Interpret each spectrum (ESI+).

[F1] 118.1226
44.050 : 87 (C2H6N+ loss of C4H10O), 45.033 : 41 (C2H5O+ loss of C4H11N), 58.066 : 18 (C3H8N+ loss of C3H8O), 59.072 : 12, 59.930 : 7, 67.935 : 5, 72.081 : 100 (C4H10N+ loss of C2H6O), 74.096 : 30 (C4H12N+ loss of C2H4O), 100.112 : 60 (C6H14N+ loss of H2O), 118.122 : 30 (C6H16NO+ precursor)
ID: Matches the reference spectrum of N,N-Diethylethanolamine. Formula C6H15NO, ion [M+H]+, structure CCN(CC)CCO. Compound class: Organic nitrogen compounds / Organonitrogen compounds. Retention 2783 s.

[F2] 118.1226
44.050 : 100 (C2H6N+ loss of C4H10O), 45.034 : 67 (C2H5O+ loss of C4H11N), 46.066 : 14 (C2H8N+ loss of C4H8O), 58.066 : 22 (C3H8N+ loss of C3H8O), 59.073 : 17, 68.935 : 8, 72.081 : 79 (C4H10N+ loss of C2H6O), 74.096 : 29 (C4H12N+ loss of C2H4O), 100.112 : 73 (C6H14N+ loss of H2O), 118.122 : 25 (C6H16NO+ precursor)
ID: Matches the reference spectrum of N,N-Diethylethanolamine. Formula C6H15NO, ion [M+H]+, structure CCN(CC)CCO. Belongs to Organic nitrogen compounds / Organonitrogen compounds. Retention 2785 s.

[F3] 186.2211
41.038 : 27 (C3H5+), 57.070 : 45 (C4H9+), 72.080 : 3, 74.096 : 18 (C4H12N+), 128.143 : 6 (C8H18N+ loss of C4H10), 130.159 : 80 (C8H20N+ loss of C4H8), 131.158 : 4, 186.221 : 100 (C12H28N+ precursor)
ID: Ion formula C12H28N+; adduct and structure open. Likely class: Organonitrogen compounds. Retention 2787 s.

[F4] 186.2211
41.039 : 27 (C3H5+), 55.934 : 2, 57.070 : 38 (C4H9+), 72.045 : 3, 72.081 : 3 (C4H10N+), 74.097 : 28 (C4H12N+), 98.058 : 2, 130.159 : 50 (C8H20N+ loss of C4H8), 140.141 : 3, 186.221 : 100 (C12H28N+ precursor)
ID: Ion formula C12H28N+; adduct and structure open. Likely class: Organonitrogen compounds. Retention 2790 s.

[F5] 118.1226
44.050 : 100 (C2H6N+ loss of C4H10O), 45.034 : 22 (C2H5O+ loss of C4H11N), 46.065 : 18 (C2H8N+ loss of C4H8O), 58.065 : 10 (C3H8N+ loss of C3H8O), 59.073 : 18, 67.935 : 12, 72.081 : 69 (C4H10N+ loss of C2H6O), 74.096 : 38 (C4H12N+ loss of C2H4O), 100.112 : 64 (C6H14N+ loss of H2O), 118.122 : 42 (C6H16NO+ precursor)
ID: N,N-Diethylethanolamine, C6H15NO, [M+H]+, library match (level 2). SMILES CCN(CC)CCO. (Organonitrogen compounds). Retention 2817 s.

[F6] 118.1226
44.050 : 100 (C2H6N+ loss of C4H10O), 45.034 : 49 (C2H5O+ loss of C4H11N), 58.065 : 14 (C3H8N+ loss of C3H8O), 59.073 : 17, 67.935 : 6, 72.081 : 56 (C4H10N+ loss of C2H6O), 74.096 : 20 (C4H12N+ loss of C2H4O), 76.933 : 6, 100.112 : 46 (C6H14N+ loss of H2O), 118.121 : 15 (C6H16NO+ precursor)
ID: Level 2: N,N-Diethylethanolamine | C6H15NO | [M+H]+ | CCN(CC)CCO. Compound class: Organic nitrogen compounds > Organonitrogen compounds. Retention 2820 s.

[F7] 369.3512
55.055 : 40 (C4H7+), 71.085 : 44 (C5H11+), 95.085 : 53 (C7H11+), 109.101 : 98 (C8H13+), 121.101 : 39 (C9H13+), 135.118 : 52, 147.116 : 56 (C11H15+), 161.132 : 53 (C12H17+), 229.192 : 39, 369.350 : 100 (C27H45+ precursor)
ID: Ion formula C27H45+; adduct and structure open. Likely class: Steroids and steroid derivatives. Retention 2821 s.

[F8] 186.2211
41.039 : 15 (C3H5+), 57.070 : 31 (C4H9+), 74.097 : 15 (C4H12N+), 79.053 : 3, 86.936 : 3, 110.968 : 2, 126.090 : 2, 128.143 : 7 (C8H18N+ loss of C4H10), 130.159 : 45 (C8H20N+ loss of C4H8), 186.221 : 100 (C12H28N+ precursor)
ID: Ion formula C12H28N+; adduct and structure open. Likely class: Organonitrogen compounds. Retention 2822 s.

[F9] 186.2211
41.040 : 14 (C3H5+), 44.049 : 3 (C2H6N+), 57.070 : 28 (C4H9+), 74.097 : 15 (C4H12N+), 86.935 : 3, 112.113 : 2, 128.142 : 3 (C8H18N+ loss of C4H10), 130.159 : 32 (C8H20N+ loss of C4H8), 131.161 : 2, 186.221 : 100 (C12H28N+ precursor)
ID: Ion formula C12H28N+; adduct and structure open. Likely class: Organonitrogen compounds. Retention 2823 s.

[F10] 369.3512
69.070 : 26 (C5H9+), 71.085 : 28 (C5H11+), 95.085 : 33 (C7H11+), 109.100 : 29 (C8H13+), 111.117 : 20 (C8H15+), 135.115 : 22, 147.116 : 44 (C11H15+), 161.132 : 49 (C12H17+), 215.177 : 22, 369.349 : 100 (C27H45+ precursor)
ID: Ion formula C27H45+; adduct and structure open. Likely class: Steroids and steroid derivatives. Retention 2825 s.

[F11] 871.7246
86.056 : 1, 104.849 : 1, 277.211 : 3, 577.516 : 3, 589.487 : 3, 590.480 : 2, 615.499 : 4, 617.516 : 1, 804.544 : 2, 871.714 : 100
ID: Unknown. Retention 2829 s.

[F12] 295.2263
43.054 : 89 (C3H7+), 69.070 : 76 (C5H9+), 71.085 : 61 (C5H11+), 79.055 : 68 (C6H7+), 81.033 : 60 (C5H5O+), 81.069 : 99 (C6H9+), 83.085 : 84 (C6H11+), 93.070 : 100 (C7H9+), 109.065 : 67 (C7H9O+), 151.112 : 95 (C10H15O+)
ID: Ion formula C18H31O3+; adduct and structure open. Retention 2846 s.

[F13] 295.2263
43.054 : 41 (C3H7+), 55.055 : 51 (C4H7+), 67.055 : 48 (C5H7+), 81.034 : 67 (C5H5O+), 95.048 : 37 (C6H7O+), 105.069 : 39 (C8H9+), 109.101 : 38 (C8H13+), 151.111 : 100 (C10H15O+), 161.129 : 47, 277.214 : 33 (C18H29O2+ loss of H2O)
ID: Ion formula C18H31O3+; adduct and structure open. Likely class: Fatty Acyls. Retention 2847 s.

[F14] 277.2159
67.054 : 86 (C5H7+), 69.069 : 95 (C5H9+), 79.054 : 94 (C6H7+), 81.033 : 100 (C5H5O+), 81.070 : 45 (C6H9+), 91.055 : 56 (C7H7+), 93.070 : 61 (C7H9+), 133.101 : 51 (C10H13+), 151.111 : 62 (C10H15O+), 165.127 : 62 (C11H17O+)
ID: Ion formula C18H29O2+; adduct and structure open. Retention 2851 s.

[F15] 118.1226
44.050 : 99 (C2H6N+ loss of C4H10O), 45.034 : 29 (C2H5O+ loss of C4H11N), 46.065 : 7 (C2H8N+ loss of C4H8O), 58.066 : 27 (C3H8N+ loss of C3H8O), 59.073 : 19, 72.081 : 100 (C4H10N+ loss of C2H6O), 74.097 : 23 (C4H12N+ loss of C2H4O), 85.942 : 6, 100.112 : 76 (C6H14N+ loss of H2O), 118.123 : 46 (C6H16NO+ precursor)
ID: N,N-Diethylethanolamine, C6H15NO, [M+H]+, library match (level 2). SMILES CCN(CC)CCO. (Organic nitrogen compounds / Organonitrogen compounds). Retention 2852 s.

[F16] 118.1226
44.050 : 100 (C2H6N+ loss of C4H10O), 45.034 : 70 (C2H5O+ loss of C4H11N), 46.064 : 7 (C2H8N+ loss of C4H8O), 58.065 : 19 (C3H8N+ loss of C3H8O), 59.073 : 13, 70.064 : 6, 72.081 : 63 (C4H10N+ loss of C2H6O), 74.096 : 38 (C4H12N+ loss of C2H4O), 100.112 : 37 (C6H14N+ loss of H2O), 118.122 : 32 (C6H16NO+ precursor)
ID: Neutral formula C6H15NO ([M+H]+); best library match N,N-Diethylethanolamine, SMILES C(CO)N(CC)CC. Belongs to Organic nitrogen compounds / Organonitrogen compounds. Retention 2855 s.

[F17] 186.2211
41.039 : 25 (C3H5+), 57.069 : 28 (C4H9+), 74.096 : 19 (C4H12N+), 86.094 : 2, 130.159 : 56 (C8H20N+ loss of C4H8), 131.159 : 4, 142.062 : 3, 153.071 : 2, 168.088 : 2, 186.221 : 100 (C12H28N+ precursor)
ID: Ion formula C12H28N+; adduct and structure open. Likely class: Organonitrogen compounds. Retention 2856 s.

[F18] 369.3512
81.070 : 51 (C6H9+), 83.086 : 33 (C6H11+), 95.086 : 41 (C7H11+), 97.101 : 27 (C7H13+), 109.101 : 45 (C8H13+), 135.117 : 40 (C10H15+), 147.116 : 76 (C11H15+), 149.132 : 24 (C11H17+), 161.132 : 51 (C12H17+), 369.350 : 100 (C27H45+ precursor)
ID: Ion formula C27H45+; adduct and structure open. Likely class: Steroids and steroid derivatives. Retention 2858 s.

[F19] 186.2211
41.039 : 16, 57.070 : 46 (C4H9+ (*CCCC)), 72.081 : 4 (C4H10N+), 74.096 : 13 (C4H12N+), 130.158 : 73 (C8H20N+ (*N(CCCC)CCCC)), 186.220 : 100 (C12H28N+ precursor)
ID: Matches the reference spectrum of Tributylamine. Formula C12H27N, ion [M+H]+, structure CCCCN(CCCC)CCCC. Retention 2858 s.

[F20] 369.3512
57.070 : 32 (C4H9+), 83.086 : 23 (C6H11+), 95.086 : 35 (C7H11+), 109.101 : 43 (C8H13+), 123.116 : 23 (C9H15+), 135.117 : 35 (C10H15+), 147.117 : 61 (C11H15+), 161.132 : 45 (C12H17+), 175.148 : 28 (C13H19+), 369.351 : 100 (C27H45+ precursor)
ID: Ion formula C27H45+; adduct and structure open. Likely class: Steroids and steroid derivatives. Retention 2860 s.

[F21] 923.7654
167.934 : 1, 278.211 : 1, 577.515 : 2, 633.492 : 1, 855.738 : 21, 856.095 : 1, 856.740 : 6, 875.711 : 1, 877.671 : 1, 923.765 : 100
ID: Not annotated. Retention 2862 s.

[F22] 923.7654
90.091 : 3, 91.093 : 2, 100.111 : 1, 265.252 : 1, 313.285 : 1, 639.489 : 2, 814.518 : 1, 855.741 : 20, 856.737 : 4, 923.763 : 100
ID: No confident match or formula. Retention 2863 s.

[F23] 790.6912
491.408 : 24 (C31H55O4+), 493.424 : 100 (C31H57O4+), 494.427 : 11, 519.438 : 55 (C33H59O4+), 545.453 : 14 (C35H61O4+), 547.469 : 15 (C35H63O4+), 573.487 : 63 (C37H65O4+), 574.492 : 11, 601.516 : 19 (C39H69O4+), 790.690 : 30 (C49H92NO6+ precursor)
ID: [M+NH4]+ of TG 46:3, C49H88O6 (rule-based lipid annotation). Retention 2870 s.

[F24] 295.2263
43.054 : 73, 67.054 : 61 (C5H7+), 71.085 : 100 (C5H11+), 79.054 : 43 (C6H7+), 81.069 : 55 (C6H9+), 93.070 : 94 (C7H9+), 95.085 : 64 (C7H11+), 135.117 : 42 (C10H15+), 151.112 : 71 (C10H15O+), 179.142 : 84 (C12H19O+)
ID: FA 18:3;O, C18H30O3, [M+H]+ (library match). Belongs to fatty acid. Retention 2880 s.

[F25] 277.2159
43.055 : 49 (C3H7+), 55.054 : 30 (C4H7+), 67.055 : 56 (C5H7+), 71.085 : 49 (C5H11+), 79.054 : 87 (C6H7+), 81.070 : 58 (C6H9+), 93.070 : 100 (C7H9+), 107.086 : 43 (C8H11+), 135.116 : 58 (C10H15+), 151.112 : 29 (C10H15O+)
ID: Ion formula C18H29O2+; adduct and structure open. Likely class: Fatty Acyls. Retention 2885 s.

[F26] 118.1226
44.050 : 100 (C2H6N+ loss of C4H10O), 45.034 : 47 (C2H5O+ loss of C4H11N), 46.065 : 14 (C2H8N+ loss of C4H8O), 59.074 : 8, 70.064 : 8 (C4H8N+ loss of C2H8O), 72.081 : 90 (C4H10N+ loss of C2H6O), 74.096 : 40 (C4H12N+ loss of C2H4O), 76.933 : 7, 100.112 : 47 (C6H14N+ loss of H2O), 118.122 : 37 (C6H16NO+ precursor)
ID: C6H15NO, seen as [M+H]+. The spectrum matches N,N-Diethylethanolamine, CCN(CC)CCO (MSI level 2). Compound class: Organonitrogen compounds. Retention 2887 s.

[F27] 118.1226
44.050 : 100 (C2H6N+ loss of C4H10O), 45.034 : 42 (C2H5O+ loss of C4H11N), 46.066 : 8 (C2H8N+ loss of C4H8O), 58.065 : 19 (C3H8N+ loss of C3H8O), 59.073 : 9, 68.942 : 7, 72.081 : 73 (C4H10N+ loss of C2H6O), 74.097 : 39 (C4H12N+ loss of C2H4O), 100.112 : 47 (C6H14N+ loss of H2O), 118.122 : 28 (C6H16NO+ precursor)
ID: C6H15NO, seen as [M+H]+. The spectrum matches N,N-Diethylethanolamine, C(O)CN(CC)CC (MSI level 2). Compound class: Organic nitrogen compounds > Organonitrogen compounds. Retention 2891 s.

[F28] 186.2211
41.038 : 13 (C3H5+), 43.054 : 3 (C3H7+), 57.070 : 61 (C4H9+), 74.097 : 22 (C4H12N+), 86.095 : 3 (C5H12N+), 98.936 : 3, 130.158 : 61 (C8H20N+ loss of C4H8), 144.172 : 3, 184.106 : 3, 186.220 : 100 (C12H28N+ precursor)
ID: Ion formula C12H28N+; adduct and structure open. Likely class: Organonitrogen compounds. Retention 2891 s.

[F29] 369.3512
57.071 : 33 (C4H9+), 81.070 : 32 (C6H9+), 95.086 : 42 (C7H11+), 109.101 : 49 (C8H13+), 147.117 : 57 (C11H15+), 161.132 : 73 (C12H17+), 175.147 : 48 (C13H19+), 215.178 : 41 (C16H23+), 219.208 : 30, 369.350 : 100 (C27H45+ precursor)
ID: Ion formula C27H45+; adduct and structure open. Likely class: Steroids and steroid derivatives. Retention 2893 s.

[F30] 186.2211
41.039 : 7 (C3H5+), 57.070 : 37 (C4H9+), 58.064 : 3, 72.077 : 3, 74.097 : 30 (C4H12N+), 81.949 : 4, 105.071 : 3, 130.160 : 64 (C8H20N+ loss of C4H8), 156.995 : 3, 186.220 : 100 (C12H28N+ precursor)
ID: Ion formula C12H28N+; adduct and structure open. Likely class: Organonitrogen compounds. Retention 2893 s.

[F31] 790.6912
491.408 : 86 (C31H55O4+), 493.424 : 100 (C31H57O4+), 494.426 : 11, 517.421 : 14 (C33H57O4+), 519.437 : 19 (C33H59O4+), 545.454 : 14 (C35H61O4+), 573.487 : 20 (C37H65O4+), 575.503 : 19 (C37H67O4+), 601.518 : 41 (C39H69O4+), 790.690 : 34 (C49H92NO6+ precursor)
ID: triacylglycerol; TG 46:3; C49H88O6; [M+NH4]+. Retention 2904 s.

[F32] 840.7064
109.102 : 17 (C8H13+), 261.219 : 23, 543.439 : 61 (C35H59O4+), 544.438 : 24 (C34H58NO4+), 545.454 : 99 (C35H61O4+), 547.474 : 20, 595.469 : 61 (C39H63O4+), 599.498 : 71 (C39H67O4+), 823.678 : 50 (C53H91O6+ loss of NH3), 840.695 : 100
ID: Ion formula C53H94NO6+; adduct and structure open. Likely class: Glycerolipids. Retention 2908 s.

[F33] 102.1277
41.039 : 6 (C3H5+ loss of C3H11N), 44.050 : 7 (C2H6N+ loss of C4H10), 46.065 : 41 (C2H8N+ loss of C4H8), 57.070 : 11 (C4H9+ loss of C2H7N), 58.065 : 100 (C3H8N+ loss of C3H8), 72.081 : 10 (C4H10N+ loss of C2H6), 73.938 : 4, 74.096 : 42 (C4H12N+ loss of C2H4), 87.068 : 4, 102.128 : 56 (C6H16N+ precursor)
ID: Ion formula C6H16N+; adduct and structure open. Likely class: Organonitrogen compounds. Possibly formed in the source. Retention 2914 s.

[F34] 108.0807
41.038 : 5 (C3H5+ loss of C4H5N), 54.035 : 4, 63.000 : 1, 65.040 : 14, 67.055 : 17 (C5H7+ loss of C2H3N), 79.052 : 2, 81.058 : 2, 92.048 : 7 (C6H6N+ loss of CH4), 93.056 : 1, 108.080 : 100 (C7H10N+ precursor)
ID: C7H9N, seen as [M+H]+. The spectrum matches 2,6-Dimethylpyridine, Cc1cccc(C)n1 (MSI level 2). Could also be 3,5-Dimethylpyridine (Cc1cncc(C)c1). Class: Organoheterocyclic compounds > Pyridines and derivatives. Retention 2915 s.

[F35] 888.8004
575.502 : 27 (C37H67O4+), 589.517 : 84 (C38H69O4+), 590.515 : 18 (C37H68NO4+), 591.535 : 70 (C38H71O4+), 592.536 : 17, 601.516 : 99 (C39H69O4+), 615.497 : 20, 615.536 : 21 (C40H71O4+), 629.546 : 30 (C41H73O4+), 888.795 : 100 (C56H106NO6+ precursor)
ID: [M+NH4]+ of TG 53:3, C56H102O6 (rule-based lipid annotation). Retention 2920 s.

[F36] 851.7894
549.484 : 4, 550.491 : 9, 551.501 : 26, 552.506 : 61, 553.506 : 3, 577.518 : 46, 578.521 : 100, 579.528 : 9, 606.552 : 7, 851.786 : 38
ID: Not annotated. Retention 2923 s.

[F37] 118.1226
44.050 : 100 (C2H6N+ loss of C4H10O), 45.035 : 48, 46.066 : 12 (C2H8N+ loss of C4H8O), 58.066 : 27 (C3H8N+ loss of C3H8O), 68.942 : 5, 72.081 : 71 (C4H10N+ loss of C2H6O), 74.096 : 11 (C4H12N+ loss of C2H4O), 74.941 : 5, 100.113 : 32, 118.122 : 23 (C6H16NO+ precursor)
ID: Putatively N,N-Diethylethanolamine (C6H15NO, [M+H]+): CCN(CC)CCO. Compound class: Organonitrogen compounds. Retention 2924 s.

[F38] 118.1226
44.050 : 86 (C2H6N+ loss of C4H10O), 45.034 : 40 (C2H5O+ loss of C4H11N), 46.065 : 16 (C2H8N+ loss of C4H8O), 58.066 : 19 (C3H8N+ loss of C3H8O), 67.934 : 8, 72.081 : 100 (C4H10N+ loss of C2H6O), 74.097 : 41 (C4H12N+ loss of C2H4O), 76.933 : 8, 100.112 : 64 (C6H14N+ loss of H2O), 118.122 : 24 (C6H16NO+ precursor)
ID: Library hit: N,N-Diethylethanolamine; C6H15NO; [M+H]+; CCN(CC)CCO. (Organic nitrogen compounds > Organonitrogen compounds). Retention 2925 s.

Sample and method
Organism: Homo sapiens
MS platform: 6545 Q-TOF LC/MS
Study: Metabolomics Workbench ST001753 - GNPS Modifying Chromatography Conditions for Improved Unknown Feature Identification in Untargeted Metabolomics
